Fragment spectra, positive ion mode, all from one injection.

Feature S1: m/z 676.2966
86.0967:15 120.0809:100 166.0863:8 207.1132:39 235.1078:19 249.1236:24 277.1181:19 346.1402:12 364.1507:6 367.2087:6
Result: Ion C35H42N5O9+, likely [M+H]+ of C35H41N5O9; structure open. Class: Carboxylic acids and derivatives. Confidence 0.99. RT = 3.6 min.
Possible structures for C35H41N5O9 [M+H]+ (probability): NC(Cc1ccccc1)C(=O)NC(CCC(=O)O)C(=O)NC(CO)C(=O)NC(Cc1ccccc1)C(=O)NC(Cc1ccccc1)C(=O)O (in silico), p=0.19; NC(CO)C(=O)NC(Cc1ccccc1)C(=O)NC(CCC(=O)O)C(=O)NC(Cc1ccccc1)C(=O)NC(Cc1ccccc1)C(=O)O (in silico), p=0.03; not listed, p=0.78
Annotated peaks: 86.0967 C5H12N+; 120.0809 C8H10N+; 166.0863 C9H12NO2+; 207.1132 C11H15N2O2+; 235.1078 C12H15N2O3+; 249.1236 C13H17N2O3+; 277.1181 C14H17N2O4+; 346.1402 C17H20N3O5+; 364.1507 C17H22N3O6+; 367.2087 C15H31N2O8+

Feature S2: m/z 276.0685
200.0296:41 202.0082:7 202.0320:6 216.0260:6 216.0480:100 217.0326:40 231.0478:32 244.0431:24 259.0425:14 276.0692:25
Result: Composition C14H14NO3S+; not identified further. Confidence 0.97. RT = 4.2 min.
Annotated peaks: 200.0296 C12H8OS+•; 216.0480 C12H10NOS+ loss of C2H4O2; 217.0326 C12H9O2S+ loss of C2H5NO; 231.0478 C13H11O2S+ loss of CH3NO; 244.0431 C13H10NO2S+ loss of CH4O; 259.0425 C14H11O3S+ loss of NH3; 276.0692 precursor

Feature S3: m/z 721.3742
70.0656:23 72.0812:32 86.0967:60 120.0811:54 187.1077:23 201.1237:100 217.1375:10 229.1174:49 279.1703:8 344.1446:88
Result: Ion C34H53N6O11+, likely [M+H]+ of C34H52N6O11; structure open. Class: Polypeptides. Confidence 0.98. RT = 3.8 min.
Annotated peaks: 70.0656 C4H8N+; 72.0812 C4H10N+; 86.0967 C5H12N+; 120.0811 C8H10N+; 187.1077 C8H15N2O3+; 201.1237 C9H17N2O3+; 279.1703 C15H23N2O3+

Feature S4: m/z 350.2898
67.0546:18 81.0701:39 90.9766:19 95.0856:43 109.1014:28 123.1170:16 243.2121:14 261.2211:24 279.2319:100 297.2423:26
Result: Ion C18H40NO5+, likely [M+NH4]+ of C18H36O5; structure open. Confidence 0.95. RT = 4.3 min.
Possible structures for C18H36O5 [M+NH4]+ (probability): Isophloionolic acid, O=C(O)CCCCCCCC(O)C(O)CCCCCCCCO, p=0.19; not listed, p=0.81
Annotated peaks: 67.0546 C5H7+; 81.0701 C6H9+; 95.0856 C7H11+; 109.1014 C8H13+; 123.1170 C9H15+; 261.2211 C18H29O+ loss of H11NO4; 279.2319 C18H31O2+ loss of H9NO3; 297.2423 C18H33O3+ loss of 2 H2O + NH3

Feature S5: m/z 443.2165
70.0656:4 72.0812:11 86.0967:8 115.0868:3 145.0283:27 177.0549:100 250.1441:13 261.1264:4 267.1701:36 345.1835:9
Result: Composition C24H31N2O6+; not identified further. Class: Cinnamic acids and derivatives. Confidence 0.95. RT = 3.6 min.
Annotated peaks: 70.0656 C4H8N+; 72.0812 C4H10N+; 86.0967 C5H12N+; 145.0283 C9H5O2+; 177.0549 C10H9O3+; 250.1441 C14H20NO3+; 267.1701 C14H23N2O3+

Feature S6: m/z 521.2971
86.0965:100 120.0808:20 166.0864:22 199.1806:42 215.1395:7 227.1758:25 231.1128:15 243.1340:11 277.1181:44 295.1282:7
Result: Ion C26H41N4O7+, likely [M+H]+ of C26H40N4O7; structure open. Confidence 1.00. RT = 3.4 min.
Possible structures for C26H40N4O7 [M+H]+ (probability): CCC(C)C(N)C(=O)NC(C(=O)NC(CCC(=O)O)C(=O)NC(Cc1ccccc1)C(=O)O)C(C)CC (in silico), p=0.11; CCC(C)C(N)C(=O)NC(CC(C)C)C(=O)NC(CCC(=O)O)C(=O)NC(Cc1ccccc1)C(=O)O (in silico), p=0.04; CCC(C)C(NC(=O)C(N)CC(C)C)C(=O)NC(CCC(=O)O)C(=O)NC(Cc1ccccc1)C(=O)O (in silico), p=0.04; not listed, p=0.81
Annotated peaks: 86.0965 C5H12N+; 120.0808 C8H10N+; 166.0864 C9H12NO2+; 199.1806 C11H23N2O+; 215.1395 C10H19N2O3+; 227.1758 C12H23N2O2+; 231.1128 C13H15N2O2+; 243.1340 C11H19N2O4+; 277.1181 C14H17N2O4+; 295.1282 C14H19N2O5+

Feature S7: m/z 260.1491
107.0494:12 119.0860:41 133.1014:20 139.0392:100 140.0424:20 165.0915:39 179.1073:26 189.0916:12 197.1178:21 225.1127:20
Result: Ion C12H22NO5+, likely [M+NH4]+ of C12H18O5; structure open. Confidence 0.98. RT = 3.5 min.
Annotated peaks: 107.0494 C7H7O+; 119.0860 C9H11+; 133.1014 C10H13+; 139.0392 C7H7O3+; 165.0915 C10H13O2+ loss of C2H9NO3; 179.1073 C11H15O2+ loss of CH7NO3; 189.0916 C12H13O2+ loss of H9NO3; 197.1178 C11H17O3+ loss of CH5NO2; 225.1127 C12H17O4+ loss of H2O + NH3

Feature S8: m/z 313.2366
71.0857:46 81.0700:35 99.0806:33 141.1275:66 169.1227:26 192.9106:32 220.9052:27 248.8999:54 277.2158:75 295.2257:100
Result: Tentative composition C18H33O4+. Confidence 0.72. RT = 4.8 min.
Possible structures for C18H32O4 [M+H]+ (probability): CCCCCC(=O)CCCC(=O)CCCCCCCC(=O)O (in silico), p=0.09; not listed, p=0.91
Annotated peaks: 71.0857 C5H11+; 81.0700 C6H9+; 99.0806 C6H11O+; 141.1275 C9H17O+; 169.1227 C10H17O2+; 277.2158 C18H29O2+ loss of 2 H2O; 295.2257 C18H31O3+ loss of H2O

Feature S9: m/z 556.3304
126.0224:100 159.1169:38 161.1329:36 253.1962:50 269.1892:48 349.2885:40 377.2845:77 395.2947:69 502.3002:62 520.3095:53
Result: Ion C29H50NO7S+, likely [M+H]+ of C29H49NO7S; structure open. Class: Steroids and steroid derivatives. Confidence 0.85. RT = 4.4 min.
Annotated peaks: 126.0224 C2H8NO3S+; 159.1169 C12H15+; 161.1329 C12H17+; 253.1962 C19H25+; 269.1892 C19H25O+; 349.2885 C26H37+; 377.2845 C27H37O+; 395.2947 C27H39O2+; 502.3002 C29H44NO4S+ loss of 3 H2O; 520.3095 C29H46NO5S+ loss of 2 H2O

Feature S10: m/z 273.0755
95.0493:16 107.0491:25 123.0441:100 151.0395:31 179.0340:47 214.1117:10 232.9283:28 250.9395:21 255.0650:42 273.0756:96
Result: Ion C15H13O5+, likely [M+H]+ of C15H12O5; structure open. Class: Isoflavonoids. Confidence 0.95. RT = 4.0 min.
Possible structures for C15H12O5 [M+H]+ (probability): BIDD:ER0071, O=C1c2c(O)cc(O)cc2OCC1c1ccc(O)cc1, p=0.52; 6-Hydroxydihydrodaidzein, O=C1c2cc(O)c(O)cc2OCC1c1ccc(O)cc1, p=0.18; 8-Hydroxydihydrodaidzein, O=C1c2ccc(O)c(O)c2OCC1c1ccc(O)cc1, p=0.05; 7,8-dihydroxy-3-(4-hydroxyphenyl)-3,4-dihydrochromen-2-one, O=C1Oc2c(ccc(O)c2O)CC1c1ccc(O)cc1, p=0.04; not listed, p=0.21
Annotated peaks: 95.0493 C6H7O+; 107.0491 C7H7O+; 123.0441 C7H7O2+; 151.0395 C8H7O3+; 179.0340 C9H7O4+ loss of C6H6O; 255.0650 C15H11O4+ loss of H2O; 273.0756 precursor

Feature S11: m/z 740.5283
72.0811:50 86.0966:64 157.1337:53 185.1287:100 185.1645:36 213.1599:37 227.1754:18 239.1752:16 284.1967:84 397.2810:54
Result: Ion C37H70N7O8+, likely [M+H]+ of C37H69N7O8; structure open. Class: Carboxylic acids and derivatives. Confidence 0.99. RT = 4.2 min.
Annotated peaks: 72.0811 C4H10N+; 86.0966 C5H12N+; 157.1337 C8H17N2O+; 185.1287 C9H17N2O2+; 185.1645 C10H21N2O+; 213.1599 C11H21N2O2+; 227.1754 C12H23N2O2+; 239.1752 C13H23N2O2+; 284.1967 C14H26N3O3+

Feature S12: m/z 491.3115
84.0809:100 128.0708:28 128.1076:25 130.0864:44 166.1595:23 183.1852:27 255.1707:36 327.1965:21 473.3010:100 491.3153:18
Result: Tentative composition C27H43N2O6+. Confidence 0.77. RT = 4.6 min.
Annotated peaks: 84.0809 C5H10N+; 128.0708 C6H10NO2+; 128.1076 C7H14NO+; 130.0864 C6H12NO2+; 166.1595 C11H20N+; 183.1852 C11H23N2+; 255.1707 C13H23N2O3+; 327.1965 C21H27O3+; 473.3010 C27H41N2O5+ loss of H2O; 491.3153 precursor

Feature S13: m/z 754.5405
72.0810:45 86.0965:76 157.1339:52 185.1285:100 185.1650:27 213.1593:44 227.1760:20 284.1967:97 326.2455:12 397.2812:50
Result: Ion C38H72N7O8+, likely [M+H]+ of C38H71N7O8; structure open. Confidence 0.97. RT = 4.7 min.
Annotated peaks: 72.0810 C4H10N+; 86.0965 C5H12N+; 157.1339 C8H17N2O+; 185.1285 C9H17N2O2+; 185.1650 C10H21N2O+; 213.1593 C11H21N2O2+; 227.1760 C12H23N2O2+; 284.1967 C14H26N3O3+

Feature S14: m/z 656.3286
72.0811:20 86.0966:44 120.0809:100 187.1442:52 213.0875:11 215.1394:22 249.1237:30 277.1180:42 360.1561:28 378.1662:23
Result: Ion C33H46N5O9+, likely [M+H]+ of C33H45N5O9; structure open. Class: Carboxylic acids and derivatives. Confidence 0.99. RT = 3.6 min.
Possible structures for C33H45N5O9 [M+H]+ (probability): CCC(C)C(NC(=O)C(NC(=O)C(CCC(=O)O)NC(=O)C(N)Cc1ccccc1)C(C)O)C(=O)NC(Cc1ccccc1)C(=O)O (in silico), p=0.07; CC(C)CC(NC(=O)C(NC(=O)C(CCC(=O)O)NC(=O)C(N)Cc1ccccc1)C(C)O)C(=O)NC(Cc1ccccc1)C(=O)O (in silico), p=0.06; not listed, p=0.87
Annotated peaks: 72.0811 C4H10N+; 86.0966 C5H12N+; 120.0809 C8H10N+; 187.1442 C9H19N2O2+; 213.0875 C9H13N2O4+; 215.1394 C10H19N2O3+; 249.1237 C13H17N2O3+; 277.1180 C14H17N2O4+; 360.1561 C18H22N3O5+; 378.1662 C18H24N3O6+

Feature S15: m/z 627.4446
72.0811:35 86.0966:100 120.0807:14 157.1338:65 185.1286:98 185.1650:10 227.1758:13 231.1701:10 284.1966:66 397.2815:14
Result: Ion C31H59N6O7+, likely [M+H]+ of C31H58N6O7; structure open. Class: Polypeptides. Confidence 0.97. RT = 3.8 min.
Annotated peaks: 72.0811 C4H10N+; 86.0966 C5H12N+; 120.0807 C8H10N+; 157.1338 C8H17N2O+; 185.1286 C9H17N2O2+; 185.1650 C10H21N2O+; 227.1758 C12H23N2O2+; 231.1701 C11H23N2O3+; 284.1966 C14H26N3O3+; 397.2815 C20H37N4O4+

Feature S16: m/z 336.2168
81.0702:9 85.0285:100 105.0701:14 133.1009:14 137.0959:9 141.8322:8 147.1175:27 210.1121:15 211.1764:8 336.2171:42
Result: Composition C19H30NO4+; not identified further. Confidence 1.00. RT = 4.0 min.
Annotated peaks: 81.0702 C6H9+; 85.0285 C4H5O2+; 105.0701 C8H9+; 133.1009 C10H13+; 137.0959 C9H13O+; 147.1175 C11H15+; 210.1121 C11H16NO3+; 336.2171 precursor

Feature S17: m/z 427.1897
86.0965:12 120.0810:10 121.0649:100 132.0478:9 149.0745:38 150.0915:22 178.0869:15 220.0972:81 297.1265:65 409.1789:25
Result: Ion C20H31N2O6S+, likely [M+H]+ of C20H30N2O6S; structure open. Class: Fatty Acyls. Confidence 0.95. RT = 3.5 min.
Annotated peaks: 86.0965 C5H12N+; 120.0810 C8H10N+; 121.0649 C8H9O+; 132.0478 C5H10NOS+; 149.0745 C5H13N2OS+; 150.0915 C9H12NO+; 178.0869 C10H12NO2+; 220.0972 C12H14NO3+; 297.1265 C14H21N2O3S+; 409.1789 C20H29N2O5S+ loss of H2O

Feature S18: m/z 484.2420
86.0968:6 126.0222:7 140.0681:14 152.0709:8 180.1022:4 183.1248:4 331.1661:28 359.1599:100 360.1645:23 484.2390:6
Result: Composition C26H34N3O6+; not identified further. Class: Tetrapyrroles and derivatives. Confidence 0.98. RT = 4.1 min.
Annotated peaks: 86.0968 C5H12N+; 152.0709 C8H10NO2+; 180.1022 C10H14NO2+; 331.1661 C18H23N2O4+; 359.1599 C19H23N2O5+; 484.2390 precursor

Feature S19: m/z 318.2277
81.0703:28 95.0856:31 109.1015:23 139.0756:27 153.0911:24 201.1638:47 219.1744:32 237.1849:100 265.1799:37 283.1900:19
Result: Ion C16H32NO5+, likely [M+NH4]+ of C16H28O5; structure open. Confidence 0.97. RT = 4.6 min.
Annotated peaks: 81.0703 C6H9+; 95.0856 C7H11+; 109.1015 C8H13+; 139.0756 C8H11O2+; 153.0911 C9H13O2+; 201.1638 C15H21+; 219.1744 C15H23O+ loss of CH9NO4; 237.1849 C15H25O2+ loss of CH7NO3; 265.1799 C16H25O3+ loss of 2 H2O + NH3; 283.1900 C16H27O4+ loss of H2O + NH3

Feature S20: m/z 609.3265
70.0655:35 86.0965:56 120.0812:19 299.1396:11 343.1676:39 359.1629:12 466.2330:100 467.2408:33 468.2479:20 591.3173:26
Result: Ion C33H45N4O7+, likely [M+H]+ of C33H44N4O7; structure open. Class: Tetrapyrroles and derivatives. Confidence 0.92. RT = 3.6 min.
Annotated peaks: 70.0655 C4H8N+; 86.0965 C5H12N+; 120.0812 C8H10N+; 299.1396 C17H19N2O3+; 343.1676 C22H21N3O+•; 466.2330 C26H32N3O5+; 468.2479 C26H34N3O5+; 591.3173 C33H43N4O6+ loss of H2O

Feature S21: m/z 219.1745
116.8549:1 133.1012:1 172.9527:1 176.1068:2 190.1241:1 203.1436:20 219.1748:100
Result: Composition C15H23O+; not identified further. Confidence 0.91. RT = 4.1 min.
Possible structures for C15H22O [M+H]+ (probability): CC=CC1CC=C2C(CCC(C)C2C=O)C1, p=0.11; 1-tert-butyl-2-methoxy-5-methyl-3-prop-1-en-2-ylbenzene, C=C(C)c1cc(C)cc(C(C)(C)C)c1OC, p=0.05; not listed, p=0.84
Annotated peaks: 133.1012 C10H13+ loss of C5H10O; 203.1436 C14H19O+ loss of CH4; 219.1748 precursor

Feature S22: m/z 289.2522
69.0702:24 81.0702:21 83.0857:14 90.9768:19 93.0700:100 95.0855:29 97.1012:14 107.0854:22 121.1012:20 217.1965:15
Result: Composition C20H33O+; not identified further. Class: Prenol lipids. Confidence 1.00. RT = 4.5 min.
Annotated peaks: 69.0702 C5H9+; 81.0702 C6H9+; 83.0857 C6H11+; 93.0700 C7H9+; 95.0855 C7H11+; 97.1012 C7H13+; 107.0854 C8H11+; 121.1012 C9H13+

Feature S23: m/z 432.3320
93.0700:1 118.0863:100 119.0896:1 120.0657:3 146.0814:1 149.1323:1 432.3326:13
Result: The ion is best explained as C23H46NO6+. RT = 4.0 min.
Annotated peaks: 118.0863 C5H12NO2+; 432.3326 precursor

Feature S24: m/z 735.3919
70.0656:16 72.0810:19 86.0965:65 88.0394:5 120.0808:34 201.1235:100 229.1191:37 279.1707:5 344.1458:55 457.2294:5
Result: Ion C35H55N6O11+, likely [M+H]+ of C35H54N6O11; structure open. Class: Polypeptides. Confidence 0.99. RT = 4.0 min.
Annotated peaks: 70.0656 C4H8N+; 72.0810 C4H10N+; 86.0965 C5H12N+; 88.0394 C3H6NO2+; 120.0808 C8H10N+; 201.1235 C9H17N2O3+; 279.1707 C15H23N2O3+; 344.1458 C14H22N3O7+; 457.2294 C20H33N4O8+

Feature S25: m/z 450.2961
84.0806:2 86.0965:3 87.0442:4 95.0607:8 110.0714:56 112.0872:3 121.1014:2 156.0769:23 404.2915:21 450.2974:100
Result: Ion C24H40N3O5+, likely [M+H]+ of C24H39N3O5; structure open. Class: Carboxylic acids and derivatives. Confidence 0.75. RT = 3.9 min.
Annotated peaks: 86.0965 C5H12N+; 87.0442 C4H7O2+; 95.0607 C5H7N2+; 110.0714 C5H8N3+; 112.0872 C5H10N3+; 121.1014 C9H13+; 156.0769 C6H10N3O2+; 404.2915 C23H38N3O3+ loss of CH2O2; 450.2974 precursor

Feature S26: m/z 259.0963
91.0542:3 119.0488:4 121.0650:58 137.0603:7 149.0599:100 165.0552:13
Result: Composition C15H15O4+; not identified further. Confidence 1.00. RT = 4.4 min.
Annotated peaks: 119.0488 C8H7O+; 121.0650 C8H9O+; 137.0603 C8H9O2+; 149.0599 C9H9O2+; 165.0552 C9H9O3+ loss of C6H6O

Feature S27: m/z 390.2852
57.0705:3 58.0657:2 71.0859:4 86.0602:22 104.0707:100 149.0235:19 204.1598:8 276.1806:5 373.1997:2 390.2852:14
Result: Tentative composition C20H40NO6+. Another ion of the same compound would help confirm this. Confidence 0.61. RT = 3.8 min.
Annotated peaks: 86.0602 C4H8NO+; 104.0707 C4H10NO2+; 149.0235 C8H5O3+; 204.1598 C10H22NO3+; 276.1806 C13H26NO5+; 390.2852 precursor

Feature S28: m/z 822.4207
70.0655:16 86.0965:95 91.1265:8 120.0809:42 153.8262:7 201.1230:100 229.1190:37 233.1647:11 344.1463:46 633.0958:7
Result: Ion C38H60N7O13+, likely [M+H]+ of C38H59N7O13; structure open. Class: Polypeptides. Confidence 0.93. RT = 3.8 min.
Annotated peaks: 70.0655 C4H8N+; 86.0965 C5H12N+; 120.0809 C8H10N+; 201.1230 C9H17N2O3+; 233.1647 C14H21N2O+

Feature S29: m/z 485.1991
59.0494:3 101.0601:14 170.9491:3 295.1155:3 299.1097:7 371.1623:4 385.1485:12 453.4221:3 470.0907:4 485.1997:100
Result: Ion C21H34NaO11+, likely [M+Na]+ of C21H34O11; structure open. Confidence 0.93. RT = 4.4 min.
Annotated peaks: 59.0494 C3H7O+; 101.0601 C5H9O2+; 295.1155 C13H20NaO6+; 299.1097 C12H20NaO7+; 485.1997 precursor

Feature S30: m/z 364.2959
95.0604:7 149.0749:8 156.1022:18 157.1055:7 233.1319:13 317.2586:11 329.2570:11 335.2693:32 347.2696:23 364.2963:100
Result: Composition C21H38N3O2+; not identified further. Confidence 0.99. RT = 3.9 min.
Annotated peaks: 95.0604 C5H7N2+; 156.1022 C8H14NO2+; 317.2586 C20H33N2O+ loss of CH5NO; 335.2693 C20H35N2O2+ loss of CH3N; 347.2696 C21H35N2O2+ loss of NH3; 364.2963 precursor
